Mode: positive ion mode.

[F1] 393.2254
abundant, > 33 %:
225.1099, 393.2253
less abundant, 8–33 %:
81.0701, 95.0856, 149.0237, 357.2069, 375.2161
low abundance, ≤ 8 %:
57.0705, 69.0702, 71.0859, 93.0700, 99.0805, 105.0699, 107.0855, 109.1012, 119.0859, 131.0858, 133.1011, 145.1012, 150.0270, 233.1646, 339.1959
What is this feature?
Ion C20H34NaO6+, likely [M+Na]+ of C20H34O6; structure open. tR 266 s.
Annotated peaks: m/z 393.2253 precursor | m/z 375.2161 C20H32NaO5+ (H2O lost) | m/z 225.1099 C10H18NaO4+ (C10H16O2 lost) | m/z 149.0237 C8H5O3+ | m/z 145.1012 C11H13+ | m/z 133.1011 C10H13+ | m/z 131.0858 C10H11+ | m/z 119.0859 C9H11+ | m/z 109.1012 C8H13+ | m/z 107.0855 C8H11+ | m/z 105.0699 C8H9+ | m/z 99.0805 C6H11O+ | m/z 95.0856 C7H11+ | m/z 93.0700 C7H9+ | m/z 81.0701 C6H9+ | m/z 71.0859 C5H11+ | m/z 69.0702 C5H9+ | m/z 57.0705 C4H9+

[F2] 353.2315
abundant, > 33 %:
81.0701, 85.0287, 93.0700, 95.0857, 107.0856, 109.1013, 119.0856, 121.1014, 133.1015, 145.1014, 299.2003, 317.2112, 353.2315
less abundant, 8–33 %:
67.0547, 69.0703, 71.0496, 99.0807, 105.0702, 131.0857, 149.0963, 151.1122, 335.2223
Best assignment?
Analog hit: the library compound | CC1CCC2(CO)C(C(=O)O)=CCCC2C1(C)CCC(CO)CCO | [M+H-H2O]+ | delta +15.9949 | +O. 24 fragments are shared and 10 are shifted. Ion formula C20H33O5+. The link is tentative. tR 247 s.
Annotated peaks: m/z 353.2315 precursor | m/z 317.2112 C20H29O3+ (2 H2O lost) | m/z 299.2003 C20H27O2+ (3 H2O lost) | m/z 151.1122 C10H15O+ | m/z 149.0963 C10H13O+ | m/z 145.1014 C11H13+ | m/z 133.1015 C10H13+ | m/z 131.0857 C10H11+ | m/z 121.1014 C9H13+ | m/z 119.0856 C9H11+ | m/z 109.1013 C8H13+ | m/z 107.0856 C8H11+ | m/z 105.0702 C8H9+ | m/z 99.0807 C6H11O+ | m/z 95.0857 C7H11+ | m/z 93.0700 C7H9+ | m/z 81.0701 C6H9+ | m/z 71.0496 C4H7O+ | m/z 69.0703 C5H9+ | m/z 67.0547 C5H7+

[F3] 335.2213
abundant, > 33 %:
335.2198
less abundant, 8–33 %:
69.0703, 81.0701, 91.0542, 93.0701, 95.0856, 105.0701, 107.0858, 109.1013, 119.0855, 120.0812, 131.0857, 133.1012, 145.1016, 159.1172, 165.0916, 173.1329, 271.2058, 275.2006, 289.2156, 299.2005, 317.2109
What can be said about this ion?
Unassigned. tR 280 s.

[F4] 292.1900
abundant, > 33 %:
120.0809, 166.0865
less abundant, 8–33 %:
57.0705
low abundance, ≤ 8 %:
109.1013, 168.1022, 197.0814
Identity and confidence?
[M+H]+ of Phe-C8:0 (C17H25NO3); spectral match. N(C(=O)CCCCCCC)C(Cc1ccccc1)C(=O)O No standard was run, so an isomer is possible. tR 283 s.
Annotated peaks: m/z 168.1022 C9H14NO2+ (C8H12O lost) | m/z 166.0865 C9H12NO2+ from *NC(Cc1ccccc1)C(=O)O | m/z 120.0809 C8H10N+ phenylalanine immonium | m/z 109.1013 C8H13+ (C9H13NO3 lost) | m/z 57.0705 C4H9+ from *CCCC

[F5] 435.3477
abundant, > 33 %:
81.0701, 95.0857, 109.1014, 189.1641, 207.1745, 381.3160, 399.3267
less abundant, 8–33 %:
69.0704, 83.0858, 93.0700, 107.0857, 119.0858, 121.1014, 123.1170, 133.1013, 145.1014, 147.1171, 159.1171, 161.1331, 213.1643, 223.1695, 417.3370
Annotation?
Composition C27H47O4+; not identified further. Class: Steroids and steroid derivatives. tR 238 s.
Annotated peaks: m/z 417.3370 C27H45O3+ (H2O lost) | m/z 399.3267 C27H43O2+ (2 H2O lost) | m/z 381.3160 C27H41O+ (3 H2O lost) | m/z 223.1695 C14H23O2+ | m/z 213.1643 C16H21+ | m/z 207.1745 C14H23O+ | m/z 189.1641 C14H21+ | m/z 161.1331 C12H17+ | m/z 159.1171 C12H15+ | m/z 147.1171 C11H15+ | m/z 145.1014 C11H13+ | m/z 133.1013 C10H13+ | m/z 123.1170 C9H15+ | m/z 121.1014 C9H13+ | m/z 119.0858 C9H11+ | m/z 109.1014 C8H13+ | m/z 107.0857 C8H11+ | m/z 95.0857 C7H11+ | m/z 93.0700 C7H9+ | m/z 83.0858 C6H11+ | m/z 81.0701 C6H9+ | m/z 69.0704 C5H9+

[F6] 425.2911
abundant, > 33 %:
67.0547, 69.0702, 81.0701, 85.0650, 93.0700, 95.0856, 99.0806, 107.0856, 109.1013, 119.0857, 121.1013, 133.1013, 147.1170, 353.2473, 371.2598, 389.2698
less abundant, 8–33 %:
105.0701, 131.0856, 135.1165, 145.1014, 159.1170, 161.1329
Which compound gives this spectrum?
Ion C24H41O6+, likely [M+H]+ of C24H40O6; structure open. tR 277 s.
Annotated peaks: m/z 389.2698 C24H37O4+ (2 H2O lost) | m/z 371.2598 C24H35O3+ (3 H2O lost) | m/z 353.2473 C24H33O2+ (H8O4 lost) | m/z 161.1329 C12H17+ | m/z 159.1170 C12H15+ | m/z 147.1170 C11H15+ | m/z 145.1014 C11H13+ | m/z 135.1165 C10H15+ | m/z 133.1013 C10H13+ | m/z 131.0856 C10H11+ | m/z 121.1013 C9H13+ | m/z 119.0857 C9H11+ | m/z 109.1013 C8H13+ | m/z 107.0856 C8H11+ | m/z 105.0701 C8H9+ | m/z 99.0806 C6H11O+ | m/z 95.0856 C7H11+ | m/z 93.0700 C7H9+ | m/z 85.0650 C5H9O+ | m/z 81.0701 C6H9+ | m/z 69.0702 C5H9+ | m/z 67.0547 C5H7+
Ranked candidates for C24H40O6 [M+H]+: 0.23 muqubilone, CC(=O)CCCC(C)(C)C(=O)CCC(C)=CCCC1(C)CCC(C(C)C(=O)O)OO1 | 0.04 CCC1C(CCCCCCC2(C)CC(C)(CC(=O)O)OO2)C2C(O)C(O)C=C(C)C12 | 0.73 other

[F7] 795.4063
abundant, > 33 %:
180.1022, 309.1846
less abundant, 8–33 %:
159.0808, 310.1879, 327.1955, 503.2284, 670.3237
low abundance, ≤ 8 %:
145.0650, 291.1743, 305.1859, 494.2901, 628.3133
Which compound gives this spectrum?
Unknown. tR 242 s.

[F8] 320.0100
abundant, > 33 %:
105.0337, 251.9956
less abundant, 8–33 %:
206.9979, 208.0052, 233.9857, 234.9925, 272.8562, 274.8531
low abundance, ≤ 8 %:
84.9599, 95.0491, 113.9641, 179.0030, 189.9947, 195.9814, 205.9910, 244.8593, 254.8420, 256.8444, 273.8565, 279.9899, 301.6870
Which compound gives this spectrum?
Unknown. tR 489 s.

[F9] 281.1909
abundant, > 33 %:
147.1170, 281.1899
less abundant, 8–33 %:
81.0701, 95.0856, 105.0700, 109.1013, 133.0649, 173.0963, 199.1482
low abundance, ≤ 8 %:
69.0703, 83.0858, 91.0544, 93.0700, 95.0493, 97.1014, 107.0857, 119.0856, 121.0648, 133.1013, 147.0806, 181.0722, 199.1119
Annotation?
Composition C20H25O+; not identified further. tR 274 s.
Annotated peaks: m/z 281.1899 precursor | m/z 199.1482 C15H19+ (C5H6O lost) | m/z 199.1119 C14H15O+ (C6H10 lost) | m/z 173.0963 C12H13O+ (C8H12 lost) | m/z 147.1170 C11H15+ (C9H10O lost) | m/z 147.0806 C10H11O+ (C10H14 lost) | m/z 133.1013 C10H13+ (C10H12O lost) | m/z 133.0649 C9H9O+ (C11H16 lost) | m/z 121.0648 C8H9O+ (C12H16 lost) | m/z 119.0856 C9H11+ (C11H14O lost) | m/z 109.1013 C8H13+ (C12H12O lost) | m/z 107.0857 C8H11+ (C12H14O lost) | m/z 105.0700 C8H9+ (C12H16O lost) | m/z 97.1014 C7H13+ (C13H12O lost) | m/z 95.0856 C7H11+ (C13H14O lost) | m/z 95.0493 C6H7O+ (C14H18 lost) | m/z 93.0700 C7H9+ (C13H16O lost) | m/z 91.0544 C7H7+ (C13H18O lost) | m/z 83.0858 C6H11+ (C14H14O lost) | m/z 81.0701 C6H9+ | m/z 69.0703 C5H9+
Ranked candidates: 0.24 CC12CCc3occc3C1CCC13CC(C=O)C(CCC12)C3 as [M+H-H2O]+ | 0.09 Cafestol, CC12CCc3occc3C1CCC13CC(CCC12)C(O)(CO)C3 as [M+H-2H2O]+ | 0.04 CC12CCc3occc3C1CCC13CC(CO)C(O)(CCC12)C3 as [M+H-2H2O]+ | 0.63 other

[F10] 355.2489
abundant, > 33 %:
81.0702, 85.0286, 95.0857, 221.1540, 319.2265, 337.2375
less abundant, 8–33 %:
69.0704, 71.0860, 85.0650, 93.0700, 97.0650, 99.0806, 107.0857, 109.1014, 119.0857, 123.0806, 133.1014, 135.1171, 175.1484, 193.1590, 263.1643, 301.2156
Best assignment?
Ion C20H35O5+, likely [M+H]+ of C20H34O5; structure open. tR 261 s.
Annotated peaks: m/z 337.2375 C20H33O4+ (H2O lost) | m/z 319.2265 C20H31O3+ (2 H2O lost) | m/z 301.2156 C20H29O2+ (3 H2O lost) | m/z 221.1540 C14H21O2+ (C6H14O3 lost) | m/z 193.1590 C13H21O+ (C7H14O4 lost) | m/z 175.1484 C13H19+ (C7H16O5 lost) | m/z 135.1171 C10H15+ | m/z 133.1014 C10H13+ | m/z 123.0806 C8H11O+ | m/z 119.0857 C9H11+ | m/z 109.1014 C8H13+ | m/z 107.0857 C8H11+ | m/z 99.0806 C6H11O+ | m/z 97.0650 C6H9O+ | m/z 95.0857 C7H11+ | m/z 93.0700 C7H9+ | m/z 85.0650 C5H9O+ | m/z 85.0286 C4H5O2+ | m/z 81.0702 C6H9+ | m/z 71.0860 C5H11+ | m/z 69.0704 C5H9+
Ranked candidates for C20H34O5 [M+H]+: 0.09 CCC1OC(=O)C(C)=CC(C)C(O)C(C)CCC(=O)C(C)C(O)C1C | 0.08 CCC1OC(=O)C(C)C(O)C(C)C(O)C(C)CCC(=O)C(C)=CC1C | 0.83 other

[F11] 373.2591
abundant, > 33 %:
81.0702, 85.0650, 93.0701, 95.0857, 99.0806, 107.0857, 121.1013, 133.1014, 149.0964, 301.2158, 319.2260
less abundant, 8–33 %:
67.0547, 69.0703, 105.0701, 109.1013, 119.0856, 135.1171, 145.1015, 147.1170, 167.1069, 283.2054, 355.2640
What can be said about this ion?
Level 3: related to the [M+H]+ ion of a known compound, CC1CCC2(CO)C(C(=O)O)=CCCC2C1(C)CCC(CO)CCO, with +H2O (+18.0106 Da). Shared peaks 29, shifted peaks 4. That gives C20H37O6+. The link is tentative. tR 248 s.
Annotated peaks: m/z 319.2260 C20H31O3+ (3 H2O lost) | m/z 301.2158 C20H29O2+ (H8O4 lost) | m/z 283.2054 C20H27O+ (H10O5 lost) | m/z 149.0964 C10H13O+ | m/z 147.1170 C11H15+ | m/z 145.1015 C11H13+ | m/z 135.1171 C10H15+ | m/z 133.1014 C10H13+ | m/z 121.1013 C9H13+ | m/z 119.0856 C9H11+ | m/z 109.1013 C8H13+ | m/z 107.0857 C8H11+ | m/z 105.0701 C8H9+ | m/z 99.0806 C6H11O+ | m/z 95.0857 C7H11+ | m/z 93.0701 C7H9+ | m/z 85.0650 C5H9O+ | m/z 81.0702 C6H9+ | m/z 69.0703 C5H9+ | m/z 67.0547 C5H7+

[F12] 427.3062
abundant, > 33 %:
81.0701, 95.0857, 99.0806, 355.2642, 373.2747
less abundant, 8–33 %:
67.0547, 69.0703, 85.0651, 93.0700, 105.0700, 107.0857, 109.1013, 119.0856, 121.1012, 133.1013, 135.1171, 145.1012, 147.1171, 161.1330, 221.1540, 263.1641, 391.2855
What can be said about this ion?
Ion C24H43O6+, likely [M+H]+ of C24H42O6; structure open. tR 288 s.
Annotated peaks: m/z 391.2855 C24H39O4+ (2 H2O lost) | m/z 373.2747 C24H37O3+ (3 H2O lost) | m/z 355.2642 C24H35O2+ (H8O4 lost) | m/z 221.1540 C14H21O2+ | m/z 161.1330 C12H17+ | m/z 147.1171 C11H15+ | m/z 145.1012 C11H13+ | m/z 135.1171 C10H15+ | m/z 133.1013 C10H13+ | m/z 121.1012 C9H13+ | m/z 119.0856 C9H11+ | m/z 109.1013 C8H13+ | m/z 107.0857 C8H11+ | m/z 105.0700 C8H9+ | m/z 99.0806 C6H11O+ | m/z 95.0857 C7H11+ | m/z 93.0700 C7H9+ | m/z 85.0651 C5H9O+ | m/z 81.0701 C6H9+ | m/z 69.0703 C5H9+ | m/z 67.0547 C5H7+

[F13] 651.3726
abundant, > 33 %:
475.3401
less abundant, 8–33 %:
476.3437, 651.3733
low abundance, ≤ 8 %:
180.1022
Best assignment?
Ion C33H56NaO11+, likely [M+Na]+ of C33H56O11; structure open. Class: Steroids and steroid derivatives. tR 238 s.
Annotated peaks: m/z 651.3733 precursor | m/z 475.3401 C27H48NaO5+ (C6H8O6 lost)
Ranked candidates for C33H56O11 [M+Na]+: 0.10 CC(CC(CC(C)(C)O)OC1OC(C(=O)O)C(O)C(O)C1O)C1CCC2C3C(O)CC4CC(O)CCC4(C)C3CC(O)C12C | 0.90 other

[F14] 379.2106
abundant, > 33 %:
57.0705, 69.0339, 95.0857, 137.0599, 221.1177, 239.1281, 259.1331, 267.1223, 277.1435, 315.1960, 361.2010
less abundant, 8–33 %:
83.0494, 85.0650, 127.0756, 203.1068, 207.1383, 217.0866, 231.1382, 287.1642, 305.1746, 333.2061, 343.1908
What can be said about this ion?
Composition C21H31O6+; not identified further. tR 288 s.
Annotated peaks: m/z 361.2010 C21H29O5+ (H2O lost) | m/z 343.1908 C21H27O4+ (2 H2O lost) | m/z 333.2061 C20H29O4+ (CH2O2 lost) | m/z 315.1960 C20H27O3+ (CH2O2 + H2O lost) | m/z 305.1746 C18H25O4+ (C3H6O2 lost) | m/z 287.1642 C18H23O3+ (C3H8O3 lost) | m/z 277.1435 C16H21O4+ (C5H10O2 lost) | m/z 267.1223 C14H19O5+ (C7H12O lost) | m/z 259.1331 C16H19O3+ (C5H12O3 lost) | m/z 239.1281 C13H19O4+ (C8H12O2 lost) | m/z 231.1382 C15H19O2+ (C6H12O4 lost) | m/z 221.1177 C13H17O3+ (C8H14O3 lost) | m/z 217.0866 C13H13O3+ (C8H18O3 lost) | m/z 207.1383 C13H19O2+ (C8H12O4 lost) | m/z 203.1068 C13H15O2+ (C8H16O4 lost) | m/z 137.0599 C8H9O2+ | m/z 127.0756 C7H11O2+ | m/z 95.0857 C7H11+ | m/z 85.0650 C5H9O+ | m/z 83.0494 C5H7O+ | m/z 69.0339 C4H5O+ | m/z 57.0705 C4H9+

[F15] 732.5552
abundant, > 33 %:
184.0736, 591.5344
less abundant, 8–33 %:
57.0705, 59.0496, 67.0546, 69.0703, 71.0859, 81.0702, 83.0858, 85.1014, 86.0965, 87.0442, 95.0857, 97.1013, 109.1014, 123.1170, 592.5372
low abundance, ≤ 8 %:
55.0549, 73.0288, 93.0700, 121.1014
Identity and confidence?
Composition C40H79NO8P+; not identified further. Class: Glycerophospholipids. tR 333 s.
Annotated peaks: m/z 591.5344 C38H71O4+ (C2H8NO4P lost) | m/z 184.0736 C5H15NO4P+ | m/z 123.1170 C9H15+ | m/z 121.1014 C9H13+ | m/z 109.1014 C8H13+ | m/z 97.1013 C7H13+ | m/z 95.0857 C7H11+ | m/z 93.0700 C7H9+ | m/z 87.0442 C4H7O2+ | m/z 86.0965 C5H12N+ | m/z 85.1014 C6H13+ | m/z 83.0858 C6H11+ | m/z 81.0702 C6H9+ | m/z 73.0288 C3H5O2+ | m/z 71.0859 C5H11+ | m/z 69.0703 C5H9+ | m/z 67.0546 C5H7+ | m/z 59.0496 C3H7O+ | m/z 57.0705 C4H9+ | m/z 55.0549 C4H7+

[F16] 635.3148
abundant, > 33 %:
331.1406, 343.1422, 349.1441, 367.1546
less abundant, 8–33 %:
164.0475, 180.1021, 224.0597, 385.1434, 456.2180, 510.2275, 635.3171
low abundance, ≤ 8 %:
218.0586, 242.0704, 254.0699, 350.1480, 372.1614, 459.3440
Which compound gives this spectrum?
Not annotated. tR 270 s.

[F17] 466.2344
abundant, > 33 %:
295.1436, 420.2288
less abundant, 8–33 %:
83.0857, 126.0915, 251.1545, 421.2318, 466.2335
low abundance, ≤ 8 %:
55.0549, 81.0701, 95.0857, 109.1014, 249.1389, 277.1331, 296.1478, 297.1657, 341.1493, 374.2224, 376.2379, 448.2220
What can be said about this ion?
Ion C26H32N3O5+, likely [M+H]+ of C26H31N3O5; structure open. tR 255 s.
Annotated peaks: m/z 466.2335 precursor | m/z 448.2220 C26H30N3O4+ (H2O lost) | m/z 420.2288 C25H30N3O3+ (CH2O2 lost) | m/z 376.2379 C24H30N3O+ (C2H2O4 lost) | m/z 374.2224 C24H28N3O+ (C2H4O4 lost) | m/z 341.1493 C19H21N2O4+ (C7H11NO lost) | m/z 297.1657 C23H21+ (C3H11N3O5 lost) | m/z 295.1436 C18H19N2O2+ (C8H13NO3 lost) | m/z 277.1331 C18H17N2O+ (C8H15NO4 lost) | m/z 251.1545 C17H19N2+ | m/z 249.1389 C17H17N2+ | m/z 126.0915 C7H12NO+ | m/z 109.1014 C8H13+ | m/z 95.0857 C7H11+ | m/z 83.0857 C6H11+ | m/z 81.0701 C6H9+ | m/z 55.0549 C4H7+

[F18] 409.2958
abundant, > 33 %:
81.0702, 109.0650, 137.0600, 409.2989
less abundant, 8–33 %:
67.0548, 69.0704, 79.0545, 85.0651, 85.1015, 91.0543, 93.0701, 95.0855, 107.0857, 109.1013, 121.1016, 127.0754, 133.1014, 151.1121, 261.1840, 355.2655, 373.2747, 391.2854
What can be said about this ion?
Ion C24H41O5+, likely [M+H]+ of C24H40O5; structure open. tR 303 s.
Annotated peaks: m/z 409.2989 precursor | m/z 391.2854 C24H39O4+ (H2O lost) | m/z 373.2747 C24H37O3+ (2 H2O lost) | m/z 355.2655 C24H35O2+ (3 H2O lost) | m/z 261.1840 C17H25O2+ (C7H16O3 lost) | m/z 151.1121 C10H15O+ | m/z 137.0600 C8H9O2+ | m/z 133.1014 C10H13+ | m/z 127.0754 C7H11O2+ | m/z 121.1016 C9H13+ | m/z 109.1013 C8H13+ | m/z 109.0650 C7H9O+ | m/z 107.0857 C8H11+ | m/z 95.0855 C7H11+ | m/z 93.0701 C7H9+ | m/z 91.0543 C7H7+ | m/z 85.1015 C6H13+ | m/z 85.0651 C5H9O+ | m/z 81.0702 C6H9+ | m/z 79.0545 C6H7+ | m/z 69.0704 C5H9+ | m/z 67.0548 C5H7+

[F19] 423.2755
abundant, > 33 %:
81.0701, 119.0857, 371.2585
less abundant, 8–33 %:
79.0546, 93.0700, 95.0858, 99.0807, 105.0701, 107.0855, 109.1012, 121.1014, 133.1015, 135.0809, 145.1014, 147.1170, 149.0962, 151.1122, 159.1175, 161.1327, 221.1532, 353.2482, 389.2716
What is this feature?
Composition C24H39O6+; not identified further. tR 290 s.
Annotated peaks: m/z 221.1532 C14H21O2+ | m/z 161.1327 C12H17+ | m/z 159.1175 C12H15+ | m/z 151.1122 C10H15O+ | m/z 149.0962 C10H13O+ | m/z 147.1170 C11H15+ | m/z 145.1014 C11H13+ | m/z 135.0809 C9H11O+ | m/z 133.1015 C10H13+ | m/z 121.1014 C9H13+ | m/z 119.0857 C9H11+ | m/z 109.1012 C8H13+ | m/z 107.0855 C8H11+ | m/z 105.0701 C8H9+ | m/z 99.0807 C6H11O+ | m/z 95.0858 C7H11+ | m/z 93.0700 C7H9+ | m/z 81.0701 C6H9+ | m/z 79.0546 C6H7+

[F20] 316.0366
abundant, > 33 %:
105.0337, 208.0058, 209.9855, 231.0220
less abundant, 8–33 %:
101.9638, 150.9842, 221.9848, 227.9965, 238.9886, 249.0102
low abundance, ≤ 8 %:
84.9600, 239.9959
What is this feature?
No annotation. tR 484 s.

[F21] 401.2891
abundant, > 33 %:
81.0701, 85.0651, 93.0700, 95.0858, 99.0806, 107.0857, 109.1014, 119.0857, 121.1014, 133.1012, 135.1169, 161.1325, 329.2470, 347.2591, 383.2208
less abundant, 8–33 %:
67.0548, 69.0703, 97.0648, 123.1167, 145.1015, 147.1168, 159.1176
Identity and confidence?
C22H41O6+ fits the precursor and fragments; [M+H]+ of C22H40O6. Structure not assigned. tR 267 s.
Annotated peaks: m/z 347.2591 C22H35O3+ (3 H2O lost) | m/z 329.2470 C22H33O2+ (H8O4 lost) | m/z 161.1325 C12H17+ | m/z 159.1176 C12H15+ | m/z 147.1168 C11H15+ | m/z 145.1015 C11H13+ | m/z 135.1169 C10H15+ | m/z 133.1012 C10H13+ | m/z 123.1167 C9H15+ | m/z 121.1014 C9H13+ | m/z 119.0857 C9H11+ | m/z 109.1014 C8H13+ | m/z 107.0857 C8H11+ | m/z 99.0806 C6H11O+ | m/z 97.0648 C6H9O+ | m/z 95.0858 C7H11+ | m/z 93.0700 C7H9+ | m/z 85.0651 C5H9O+ | m/z 81.0701 C6H9+ | m/z 69.0703 C5H9+ | m/z 67.0548 C5H7+

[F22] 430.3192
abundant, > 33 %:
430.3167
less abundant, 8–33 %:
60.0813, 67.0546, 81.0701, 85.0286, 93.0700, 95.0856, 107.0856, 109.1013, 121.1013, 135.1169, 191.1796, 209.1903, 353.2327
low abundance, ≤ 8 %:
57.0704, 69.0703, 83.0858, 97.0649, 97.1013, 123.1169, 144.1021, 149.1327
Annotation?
Ion C23H44NO6+, likely [M+H]+ of C23H43NO6; structure open. Class: Fatty Acyls. tR 253 s.
Annotated peaks: m/z 430.3167 precursor | m/z 353.2327 C20H33O5+ (C3H11NO lost) | m/z 209.1903 C14H25O+ | m/z 191.1796 C14H23+ | m/z 149.1327 C11H17+ | m/z 144.1021 C7H14NO2+ | m/z 135.1169 C10H15+ | m/z 123.1169 C9H15+ | m/z 121.1013 C9H13+ | m/z 109.1013 C8H13+ | m/z 107.0856 C8H11+ | m/z 97.1013 C7H13+ | m/z 97.0649 C6H9O+ | m/z 95.0856 C7H11+ | m/z 93.0700 C7H9+ | m/z 85.0286 C4H5O2+ | m/z 83.0858 C6H11+ | m/z 81.0701 C6H9+ | m/z 69.0703 C5H9+ | m/z 67.0546 C5H7+ | m/z 60.0813 C3H10N+ | m/z 57.0704 C4H9+

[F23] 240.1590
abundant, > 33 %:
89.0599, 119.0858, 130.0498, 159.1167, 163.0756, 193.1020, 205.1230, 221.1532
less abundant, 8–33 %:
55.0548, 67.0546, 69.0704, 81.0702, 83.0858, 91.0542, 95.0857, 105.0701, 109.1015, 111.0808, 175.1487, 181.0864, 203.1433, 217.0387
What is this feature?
Composition C13H22NO3+; not identified further. tR 507 s.
Annotated peaks: m/z 205.1230 C13H17O2+ (H2O + NH3 lost) | m/z 181.0864 C10H13O3+ (C3H9N lost) | m/z 163.0756 C10H11O2+ (C3H11NO lost) | m/z 159.1167 C12H15+ (CH7NO3 lost) | m/z 119.0858 C9H11+ (C4H11NO3 lost) | m/z 111.0808 C7H11O+ (C6H11NO2 lost) | m/z 109.1015 C8H13+ (C5H9NO3 lost) | m/z 105.0701 C8H9+ (C5H13NO3 lost) | m/z 95.0857 C7H11+ (C6H11NO3 lost) | m/z 91.0542 C7H7+ (C6H15NO3 lost) | m/z 83.0858 C6H11+ (C7H11NO3 lost) | m/z 81.0702 C6H9+ (C7H13NO3 lost) | m/z 69.0704 C5H9+ (C8H13NO3 lost) | m/z 67.0546 C5H7+ (C8H15NO3 lost) | m/z 55.0548 C4H7+ (C9H15NO3 lost)

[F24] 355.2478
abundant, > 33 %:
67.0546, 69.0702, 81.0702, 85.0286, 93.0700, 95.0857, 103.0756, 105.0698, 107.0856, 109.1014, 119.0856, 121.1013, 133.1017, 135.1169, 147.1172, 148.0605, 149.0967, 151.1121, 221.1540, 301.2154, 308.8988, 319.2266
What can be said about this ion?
Ion C20H35O5+, likely [M+H]+ of C20H34O5; structure open. tR 294 s.
Annotated peaks: m/z 319.2266 C20H31O3+ (2 H2O lost) | m/z 301.2154 C20H29O2+ (3 H2O lost) | m/z 221.1540 C14H21O2+ (C6H14O3 lost) | m/z 151.1121 C10H15O+ | m/z 149.0967 C10H13O+ | m/z 147.1172 C11H15+ | m/z 135.1169 C10H15+ | m/z 133.1017 C10H13+ | m/z 121.1013 C9H13+ | m/z 119.0856 C9H11+ | m/z 109.1014 C8H13+ | m/z 107.0856 C8H11+ | m/z 105.0698 C8H9+ | m/z 103.0756 C5H11O2+ | m/z 95.0857 C7H11+ | m/z 93.0700 C7H9+ | m/z 85.0286 C4H5O2+ | m/z 81.0702 C6H9+ | m/z 69.0702 C5H9+ | m/z 67.0546 C5H7+

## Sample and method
Organism: Homo sapiens
Acquired on: Q Exactive
Preparation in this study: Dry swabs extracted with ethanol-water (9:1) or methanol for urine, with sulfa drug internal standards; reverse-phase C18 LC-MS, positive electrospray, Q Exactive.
Material: urine
Clinical group: healthy
Method: C18 positive ESI, Q Exactive
Extract: methanol
Title: Amerindians UrbanizationGradient
Accession: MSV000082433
